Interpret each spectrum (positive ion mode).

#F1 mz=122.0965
MAJOR (>50%): 105.0700 [C8H9+ (loss of NH3)]. MODERATE (15-50%): 122.0991. MINOR (<15%): 77.0367.
Annotation: Composition C8H12N+; not identified further. RT 4.3 min.

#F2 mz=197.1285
MAJOR (>50%): 197.1294 [C10H17N2O2+ (precursor)]. MODERATE (15-50%): 98.0600 [C5H8NO+ (loss of C5H9NO)]; 154.0745. MINOR (<15%): 126.0905 [C7H12NO+ (loss of C3H5NO)]; 155.0819 [C7H11N2O2+ (loss of C3H6)]; 169.1327 [C9H17N2O+ (loss of CO)].
Annotation: C10H17N2O2+; most likely C10H16N2O2 as [M+H]+. No structure assigned. RT 8.5 min.
Chance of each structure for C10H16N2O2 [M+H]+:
- 2-(oxolan-2-yl)-4-propyl-1,4-dihydroimidazol-5-one, CCCC1N=C(C2CCCO2)NC1=O, p=0.10
- Akodionine, CC(C)C1NC(=O)N2C(=O)CCCC12, p=0.03
- not listed, p=0.87

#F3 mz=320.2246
MAJOR (>50%): 120.0802 [C8H10N+ phenylalanine immonium]; 166.0866 [C9H12NO2+ (*NC(Cc1ccccc1)C(=O)O)]. MINOR (<15%): 95.0837; 167.0870 [C13H11+].
Annotation: [M+H]+ of Phe-C10:0 (C19H29NO3); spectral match. CCCCCCCCCC(=O)NC(Cc1ccccc1)C(=O)O. RT 4.6 min.

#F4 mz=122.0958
MAJOR (>50%): 105.0697 [C8H9+ (loss of NH3)]. MODERATE (15-50%): 122.0962 [C8H12N+ (precursor)]. MINOR (<15%): 79.0550 [C6H7+ (loss of C2H5N)]; 107.0098; 112.0200.
Annotation: Composition C8H12N+; not identified further. Likely class: Benzene and substituted derivatives. RT 6.2 min.

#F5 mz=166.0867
MAJOR (>50%): 120.0806 [C8H10N+ (loss of CH2O2)]. MODERATE (15-50%): 84.9611; 166.0837. MINOR (<15%): 121.0805; 123.0914; 124.0938; 125.9859; 131.0503 [C9H7O+ (loss of H2O + NH3)]; 142.9663; 152.0583.
Annotation: Composition C9H12NO2+; not identified further. RT 4.2 min.
Chance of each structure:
- Cinnamic acid, O=C(O)C=Cc1ccccc1 as [M+NH4]+, p=0.30
- Phenylalanine, NC(Cc1ccccc1)C(=O)O as [M+H]+, p=0.07
- 2,3,4,5-tetrahydro-1H-indole-2-carboxylic acid, O=C(O)C1CC2=C(C=CCC2)N1 as [M+H]+, p=0.06
- not listed, p=0.57

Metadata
Source given for the study: Escherichia coli
MS platform: maXis 4G
This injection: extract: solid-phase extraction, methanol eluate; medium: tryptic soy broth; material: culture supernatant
Title: AMG Bloom Attack
Repository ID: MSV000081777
